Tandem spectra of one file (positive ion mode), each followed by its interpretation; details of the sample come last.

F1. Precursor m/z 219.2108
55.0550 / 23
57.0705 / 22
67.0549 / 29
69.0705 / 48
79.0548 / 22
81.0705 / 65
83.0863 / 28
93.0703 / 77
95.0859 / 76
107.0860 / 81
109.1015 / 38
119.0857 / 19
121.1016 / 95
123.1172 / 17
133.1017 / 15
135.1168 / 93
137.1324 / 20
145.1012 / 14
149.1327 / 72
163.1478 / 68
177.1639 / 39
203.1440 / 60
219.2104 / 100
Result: Ion formula C16H27+; adduct and structure open. Confidence 1.00. tR 720 s.
Assigned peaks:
  219.2104 C16H27+ (precursor)
  177.1639 C13H21+ (loss of C3H6)
  163.1478 C12H19+ (loss of C4H8)
  149.1327 C11H17+ (loss of C5H10)
  137.1324 C10H17+ (loss of C6H10)
  135.1168 C10H15+ (loss of C6H12)
  133.1017 C10H13+ (loss of C6H14)
  123.1172 C9H15+ (loss of C7H12)
  121.1016 C9H13+ (loss of C7H14)
  119.0857 C9H11+ (loss of C7H16)
  109.1015 C8H13+ (loss of C8H14)
  107.0860 C8H11+ (loss of C8H16)
  95.0859 C7H11+ (loss of C9H16)
  93.0703 C7H9+ (loss of C9H18)
  83.0863 C6H11+ (loss of C10H16)
  81.0705 C6H9+ (loss of C10H18)
  79.0548 C6H7+ (loss of C10H20)
  69.0705 C5H9+ (loss of C11H18)
  67.0549 C5H7+ (loss of C11H20)
  57.0705 C4H9+ (loss of C12H18)
  55.0550 C4H7+ (loss of C12H20)

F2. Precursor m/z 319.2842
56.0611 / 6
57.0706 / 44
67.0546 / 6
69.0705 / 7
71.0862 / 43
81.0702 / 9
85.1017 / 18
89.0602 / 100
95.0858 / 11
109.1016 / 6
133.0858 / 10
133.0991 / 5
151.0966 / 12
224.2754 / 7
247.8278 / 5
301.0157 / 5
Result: Putatively Triethylene Glycol Monododecyl Ether (C18H38O4, [M+H]+): CCCCCCCCCCCCOCCOCCOCCO Chain isomers are possible. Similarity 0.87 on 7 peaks. tR 734 s.
Assigned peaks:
  151.0966 C6H15O4+ (loss of C12H24)
  85.1017 C6H13+
  71.0862 C5H11+
  69.0705 C5H9+
  57.0706 C4H9+

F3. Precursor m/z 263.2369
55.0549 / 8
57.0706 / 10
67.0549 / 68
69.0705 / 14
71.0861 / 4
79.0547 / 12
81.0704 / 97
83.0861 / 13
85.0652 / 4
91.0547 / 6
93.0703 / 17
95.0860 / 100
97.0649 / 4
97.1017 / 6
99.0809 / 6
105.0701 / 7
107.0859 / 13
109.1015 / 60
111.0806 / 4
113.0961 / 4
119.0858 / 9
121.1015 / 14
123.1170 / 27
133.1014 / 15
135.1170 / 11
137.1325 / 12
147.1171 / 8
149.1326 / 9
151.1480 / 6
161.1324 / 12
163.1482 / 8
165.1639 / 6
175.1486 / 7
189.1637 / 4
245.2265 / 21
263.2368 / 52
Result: Ion formula C18H31O+; adduct and structure open. Likely class: Fatty Acyls. Confidence 1.00. tR 735 s.
Assigned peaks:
  263.2368 C18H31O+ (precursor)
  245.2265 C18H29+ (loss of H2O)
  175.1486 C13H19+ (loss of C5H12O)
  165.1639 C12H21+ (loss of C6H10O)
  163.1482 C12H19+ (loss of C6H12O)
  161.1324 C12H17+ (loss of C6H14O)
  151.1480 C11H19+ (loss of C7H12O)
  149.1326 C11H17+ (loss of C7H14O)
  147.1171 C11H15+ (loss of C7H16O)
  137.1325 C10H17+ (loss of C8H14O)
  135.1170 C10H15+ (loss of C8H16O)
  133.1014 C10H13+ (loss of C8H18O)
  123.1170 C9H15+ (loss of C9H16O)
  121.1015 C9H13+ (loss of C9H18O)
  119.0858 C9H11+ (loss of C9H20O)
  109.1015 C8H13+ (loss of C10H18O)
  107.0859 C8H11+ (loss of C10H20O)
  105.0701 C8H9+ (loss of C10H22O)
  99.0809 C6H11O+ (loss of C12H20)
  97.1017 C7H13+ (loss of C11H18O)
  95.0860 C7H11+ (loss of C11H20O)
  93.0703 C7H9+ (loss of C11H22O)
  91.0547 C7H7+ (loss of C11H24O)
  85.0652 C5H9O+ (loss of C13H22)
  83.0861 C6H11+ (loss of C12H20O)
  81.0704 C6H9+ (loss of C12H22O)
  79.0547 C6H7+ (loss of C12H24O)
  71.0861 C5H11+ (loss of C13H20O)
  69.0705 C5H9+ (loss of C13H22O)
  67.0549 C5H7+ (loss of C13H24O)
  57.0706 C4H9+
  55.0549 C4H7+

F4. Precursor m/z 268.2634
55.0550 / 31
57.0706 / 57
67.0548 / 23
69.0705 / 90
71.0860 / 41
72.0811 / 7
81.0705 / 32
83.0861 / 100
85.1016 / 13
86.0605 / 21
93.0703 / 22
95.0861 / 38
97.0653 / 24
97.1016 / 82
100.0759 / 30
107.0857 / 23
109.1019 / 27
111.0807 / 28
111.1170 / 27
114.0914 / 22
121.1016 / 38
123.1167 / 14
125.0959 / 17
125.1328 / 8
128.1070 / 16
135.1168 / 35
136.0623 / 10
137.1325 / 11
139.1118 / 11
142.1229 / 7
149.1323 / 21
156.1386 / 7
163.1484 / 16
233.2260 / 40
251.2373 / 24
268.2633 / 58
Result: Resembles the [M+H]+ spectrum of FA 18:1 amide (m/z 282.2791); the precursor differs by -CH2. 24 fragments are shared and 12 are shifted. That gives C17H33NO ([M+H]+). Likely change: one CH2 fewer (demethylated form or lower homolog). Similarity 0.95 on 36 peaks. tR 740 s.
Assigned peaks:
  268.2633 C17H34NO+ (precursor)
  251.2373 C17H31O+ (loss of NH3)
  156.1386 C9H18NO+ (loss of C8H16)
  142.1229 C8H16NO+ (loss of C9H18)
  139.1118 C9H15O+ (loss of C8H19N)
  137.1325 C10H17+ (loss of C7H17NO)
  135.1168 C10H15+ (loss of C7H19NO)
  128.1070 C7H14NO+ (loss of C10H20)
  125.1328 C9H17+ (loss of C8H17NO)
  125.0959 C8H13O+ (loss of C9H21N)
  123.1167 C9H15+ (loss of C8H19NO)
  121.1016 C9H13+ (loss of C8H21NO)
  114.0914 C6H12NO+ (loss of C11H22)
  111.1170 C8H15+ (loss of C9H19NO)
  111.0807 C7H11O+ (loss of C10H23N)
  109.1019 C8H13+ (loss of C9H21NO)
  107.0857 C8H11+ (loss of C9H23NO)
  100.0759 C5H10NO+ (loss of C12H24)
  97.1016 C7H13+ (loss of C10H21NO)
  97.0653 C6H9O+ (loss of C11H25N)
  95.0861 C7H11+ (loss of C10H23NO)
  93.0703 C7H9+ (loss of C10H25NO)
  86.0605 C4H8NO+ (loss of C13H26)
  85.1016 C6H13+ (loss of C11H21NO)
  83.0861 C6H11+ (loss of C11H23NO)
  81.0705 C6H9+ (loss of C11H25NO)
  72.0811 C4H10N+ (loss of C13H24O)
  71.0860 C5H11+ (loss of C12H23NO)
  69.0705 C5H9+ (loss of C12H25NO)
  67.0548 C5H7+
  57.0706 C4H9+
  55.0550 C4H7+

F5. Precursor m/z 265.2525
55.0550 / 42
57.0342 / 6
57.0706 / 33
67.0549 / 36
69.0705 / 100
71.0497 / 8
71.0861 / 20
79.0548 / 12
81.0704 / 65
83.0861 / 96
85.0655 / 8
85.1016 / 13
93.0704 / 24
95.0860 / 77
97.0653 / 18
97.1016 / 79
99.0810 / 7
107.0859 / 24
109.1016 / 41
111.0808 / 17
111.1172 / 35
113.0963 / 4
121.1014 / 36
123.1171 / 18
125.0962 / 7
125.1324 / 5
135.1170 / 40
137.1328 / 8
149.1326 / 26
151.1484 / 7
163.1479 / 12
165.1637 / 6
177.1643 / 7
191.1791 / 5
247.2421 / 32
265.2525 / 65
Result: Ion formula C18H33O+; adduct and structure open. Likely class: Fatty Acyls. Confidence 1.00. tR 758 s.
Assigned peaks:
  265.2525 C18H33O+ (precursor)
  247.2421 C18H31+ (loss of H2O)
  191.1791 C14H23+ (loss of C4H10O)
  177.1643 C13H21+ (loss of C5H12O)
  165.1637 C12H21+ (loss of C6H12O)
  163.1479 C12H19+ (loss of C6H14O)
  151.1484 C11H19+ (loss of C7H14O)
  149.1326 C11H17+ (loss of C7H16O)
  137.1328 C10H17+ (loss of C8H16O)
  135.1170 C10H15+ (loss of C8H18O)
  125.1324 C9H17+ (loss of C9H16O)
  125.0962 C8H13O+ (loss of C10H20)
  123.1171 C9H15+ (loss of C9H18O)
  121.1014 C9H13+ (loss of C9H20O)
  111.1172 C8H15+ (loss of C10H18O)
  111.0808 C7H11O+ (loss of C11H22)
  109.1016 C8H13+ (loss of C10H20O)
  107.0859 C8H11+ (loss of C10H22O)
  99.0810 C6H11O+ (loss of C12H22)
  97.1016 C7H13+ (loss of C11H20O)
  97.0653 C6H9O+ (loss of C12H24)
  95.0860 C7H11+ (loss of C11H22O)
  93.0704 C7H9+ (loss of C11H24O)
  85.1016 C6H13+ (loss of C12H20O)
  85.0655 C5H9O+ (loss of C13H24)
  83.0861 C6H11+ (loss of C12H22O)
  81.0704 C6H9+ (loss of C12H24O)
  79.0548 C6H7+ (loss of C12H26O)
  71.0861 C5H11+ (loss of C13H22O)
  71.0497 C4H7O+ (loss of C14H26)
  69.0705 C5H9+ (loss of C13H24O)
  67.0549 C5H7+ (loss of C13H26O)
  57.0706 C4H9+
  57.0342 C3H5O+
  55.0550 C4H7+

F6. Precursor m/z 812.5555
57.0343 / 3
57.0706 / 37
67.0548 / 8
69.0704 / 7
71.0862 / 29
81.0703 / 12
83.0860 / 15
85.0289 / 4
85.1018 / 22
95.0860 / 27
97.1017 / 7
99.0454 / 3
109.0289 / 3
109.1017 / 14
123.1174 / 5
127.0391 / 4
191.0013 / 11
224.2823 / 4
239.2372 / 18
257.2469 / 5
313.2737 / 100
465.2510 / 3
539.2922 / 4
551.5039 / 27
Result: Lipid: SQDG 16:0_16:0 (C41H78O12S, [M+NH4]+). tR 758 s.
Assigned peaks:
  551.5039 C35H67O4+
  313.2737 C19H37O3+
  239.2372 C16H31O+
  191.0013 C6H7O5S+
  127.0391 C6H7O3+
  123.1174 C9H15+
  109.1017 C8H13+
  97.1017 C7H13+
  95.0860 C7H11+
  85.1018 C6H13+
  85.0289 C4H5O2+
  83.0860 C6H11+
  81.0703 C6H9+
  71.0862 C5H11+
  69.0704 C5H9+
  67.0548 C5H7+
  57.0706 C4H9+

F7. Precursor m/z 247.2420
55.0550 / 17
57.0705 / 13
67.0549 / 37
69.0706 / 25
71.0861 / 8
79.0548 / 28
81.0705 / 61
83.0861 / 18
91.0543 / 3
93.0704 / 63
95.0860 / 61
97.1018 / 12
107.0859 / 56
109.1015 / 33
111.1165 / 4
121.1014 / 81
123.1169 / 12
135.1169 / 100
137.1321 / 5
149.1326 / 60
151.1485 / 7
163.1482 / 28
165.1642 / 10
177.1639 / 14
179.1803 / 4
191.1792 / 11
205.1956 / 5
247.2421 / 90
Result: Ion formula C18H31+; adduct and structure open. Confidence 1.00. tR 758 s.
Assigned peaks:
  247.2421 C18H31+ (precursor)
  205.1956 C15H25+ (loss of C3H6)
  191.1792 C14H23+ (loss of C4H8)
  177.1639 C13H21+ (loss of C5H10)
  165.1642 C12H21+ (loss of C6H10)
  163.1482 C12H19+ (loss of C6H12)
  151.1485 C11H19+ (loss of C7H12)
  149.1326 C11H17+ (loss of C7H14)
  137.1321 C10H17+ (loss of C8H14)
  135.1169 C10H15+ (loss of C8H16)
  123.1169 C9H15+ (loss of C9H16)
  121.1014 C9H13+ (loss of C9H18)
  109.1015 C8H13+ (loss of C10H18)
  107.0859 C8H11+ (loss of C10H20)
  97.1018 C7H13+ (loss of C11H18)
  95.0860 C7H11+ (loss of C11H20)
  93.0704 C7H9+ (loss of C11H22)
  83.0861 C6H11+ (loss of C12H20)
  81.0705 C6H9+ (loss of C12H22)
  79.0548 C6H7+ (loss of C12H24)
  71.0861 C5H11+ (loss of C13H20)
  69.0706 C5H9+ (loss of C13H22)
  67.0549 C5H7+ (loss of C13H24)
  57.0705 C4H9+ (loss of C14H22)
  55.0550 C4H7+ (loss of C14H24)

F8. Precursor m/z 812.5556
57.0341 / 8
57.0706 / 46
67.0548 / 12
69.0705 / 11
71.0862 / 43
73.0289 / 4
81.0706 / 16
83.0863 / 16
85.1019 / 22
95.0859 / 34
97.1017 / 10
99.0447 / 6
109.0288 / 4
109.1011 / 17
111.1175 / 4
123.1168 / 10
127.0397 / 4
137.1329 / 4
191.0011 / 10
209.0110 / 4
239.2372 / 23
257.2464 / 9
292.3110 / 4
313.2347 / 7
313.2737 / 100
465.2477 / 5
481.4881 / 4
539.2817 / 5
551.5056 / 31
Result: SQDG 16:0_16:0, C41H78O12S, [M+NH4]+; sulfoquinovosyldiacylglycerol by its class-specific fragments. tR 781 s.
Assigned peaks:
  551.5056 C35H67O4+
  313.2737 C19H37O3+
  239.2372 C16H31O+
  191.0011 C6H7O5S+
  123.1168 C9H15+
  109.1011 C8H13+
  109.0288 C6H5O2+
  99.0447 C5H7O2+
  97.1017 C7H13+
  95.0859 C7H11+
  85.1019 C6H13+
  83.0863 C6H11+
  81.0706 C6H9+
  73.0289 C3H5O2+
  71.0862 C5H11+
  69.0705 C5H9+
  67.0548 C5H7+
  57.0706 C4H9+
  57.0341 C3H5O+

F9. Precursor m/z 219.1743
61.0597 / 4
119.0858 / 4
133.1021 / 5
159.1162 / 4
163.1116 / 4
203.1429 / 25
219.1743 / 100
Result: Ion formula C15H23O+; adduct and structure open. Confidence 1.00. tR 814 s.
Assigned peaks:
  219.1743 C15H23O+ (precursor)
  203.1429 C14H19O+ (loss of CH4)
  163.1116 C11H15O+ (loss of C4H8)
  133.1021 C10H13+ (loss of C5H10O)
  119.0858 C9H11+ (loss of C6H12O)

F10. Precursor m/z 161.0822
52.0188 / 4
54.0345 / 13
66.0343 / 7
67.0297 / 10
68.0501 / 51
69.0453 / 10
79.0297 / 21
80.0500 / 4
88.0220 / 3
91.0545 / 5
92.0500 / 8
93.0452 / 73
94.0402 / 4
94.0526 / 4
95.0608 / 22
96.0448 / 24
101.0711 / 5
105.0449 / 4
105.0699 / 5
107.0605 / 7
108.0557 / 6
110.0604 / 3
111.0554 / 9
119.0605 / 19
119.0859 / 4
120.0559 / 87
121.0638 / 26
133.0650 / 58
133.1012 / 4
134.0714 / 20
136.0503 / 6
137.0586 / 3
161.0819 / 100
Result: Ion formula C8H9N4+; adduct and structure open. Confidence 1.00. tR 979 s.
Assigned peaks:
  161.0819 C8H9N4+ (precursor)
  134.0714 C7H8N3+ (loss of HCN)
  121.0638 C6H7N3+•
  120.0559 C6H6N3+ (loss of C2H3N)
  119.0605 C7H7N2+ (loss of CH2N2)
  108.0557 C5H6N3+ (loss of C3H3N)
  107.0605 C6H7N2+ (loss of C2H2N2)
  105.0449 C6H5N2+ (loss of C2H4N2)
  95.0608 C5H7N2+ (loss of C3H2N2)
  94.0402 C4H4N3+ (loss of C4H5N)
  93.0452 C5H5N2+ (loss of C3H4N2)
  92.0500 C6H6N+ (loss of C2H3N3)
  80.0500 C5H6N+ (loss of C3H3N3)
  79.0297 C4H3N2+ (loss of C4H6N2)
  69.0453 C3H5N2+ (loss of C5H4N2)
  68.0501 C4H6N+ (loss of C4H3N3)
  67.0297 C3H3N2+ (loss of C5H6N2)
  66.0343 C4H4N+ (loss of C4H5N3)
  54.0345 C3H4N+ (loss of C5H5N3)
  52.0188 C3H2N+ (loss of C5H7N3)

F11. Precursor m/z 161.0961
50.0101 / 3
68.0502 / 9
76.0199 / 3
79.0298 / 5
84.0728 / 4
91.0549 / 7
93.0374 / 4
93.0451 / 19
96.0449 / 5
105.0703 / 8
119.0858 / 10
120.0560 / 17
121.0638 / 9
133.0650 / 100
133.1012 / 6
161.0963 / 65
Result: Ion formula C11H13O+; adduct and structure open. Confidence 1.00. tR 980 s.
Assigned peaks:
  161.0963 C11H13O+ (precursor)
  133.1012 C10H13+ (loss of CO)
  133.0650 C9H9O+ (loss of C2H4)
  119.0858 C9H11+ (loss of C2H2O)
  105.0703 C8H9+ (loss of C3H4O)
  91.0549 C7H7+ (loss of C4H6O)
Structure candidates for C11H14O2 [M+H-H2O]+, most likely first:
  3-(4-ethylphenyl)propanoic Acid, CCc1ccc(CCC(=O)O)cc1 12%
  Ethyl 3-phenylpropionate, CCOC(=O)CCc1ccccc1 6%
  other 82%

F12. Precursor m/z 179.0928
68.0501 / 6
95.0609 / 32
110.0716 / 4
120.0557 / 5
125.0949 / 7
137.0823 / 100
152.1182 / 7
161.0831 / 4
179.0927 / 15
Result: Ion formula C8H11N4O+; adduct and structure open. Confidence 0.97. tR 982 s.
Assigned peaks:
  179.0927 C8H11N4O+ (precursor)
  137.0823 C6H9N4+ (loss of C2H2O)
  120.0557 C6H6N3+ (loss of C2H5NO)
  110.0716 C5H8N3+ (loss of C3H3NO)
  95.0609 C5H7N2+ (loss of C3H4N2O)
  68.0501 C4H6N+ (loss of C4H5N3O)

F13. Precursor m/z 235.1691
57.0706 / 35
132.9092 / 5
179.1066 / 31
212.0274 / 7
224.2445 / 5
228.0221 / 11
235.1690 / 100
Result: Ion C15H23O2+, likely [M+H]+ of C15H22O2; structure open. Confidence 0.95. tR 1002 s.
Assigned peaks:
  235.1690 C15H23O2+ (precursor)
  179.1066 C11H15O2+ (loss of C4H8)
  57.0706 C4H9+ (loss of C11H14O2)
Structure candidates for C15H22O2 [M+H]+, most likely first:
  3,5-Ditert-butyl-4-hydroxybenzaldehyde, CC(C)(C)c1cc(C=O)cc(C(C)(C)C)c1O 48%
  3,5-Di-tert-butylsalicylaldehyde, CC(C)(C)c1cc(C=O)c(O)c(C(C)(C)C)c1 6%
  other 46%

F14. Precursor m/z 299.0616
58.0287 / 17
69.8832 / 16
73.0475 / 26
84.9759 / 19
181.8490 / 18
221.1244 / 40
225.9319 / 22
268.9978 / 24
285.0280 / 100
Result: Not annotated. tR 1031 s.

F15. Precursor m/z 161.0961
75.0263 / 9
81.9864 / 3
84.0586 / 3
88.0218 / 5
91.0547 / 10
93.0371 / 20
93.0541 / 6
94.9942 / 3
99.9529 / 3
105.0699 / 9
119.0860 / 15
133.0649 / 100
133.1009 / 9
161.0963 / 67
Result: Ion formula C11H13O+; adduct and structure open. Confidence 1.00. tR 1055 s.
Assigned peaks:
  161.0963 C11H13O+ (precursor)
  133.1009 C10H13+ (loss of CO)
  133.0649 C9H9O+ (loss of C2H4)
  119.0860 C9H11+ (loss of C2H2O)
  105.0699 C8H9+ (loss of C3H4O)
  91.0547 C7H7+ (loss of C4H6O)

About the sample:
Source: Fischerella muscicola PCC 7414
Mass spectrometer: Q Exactive HF
Sample metadata: setting: shaking flask culture; material: culture supernatant; extract: solid phase extraction
Dataset: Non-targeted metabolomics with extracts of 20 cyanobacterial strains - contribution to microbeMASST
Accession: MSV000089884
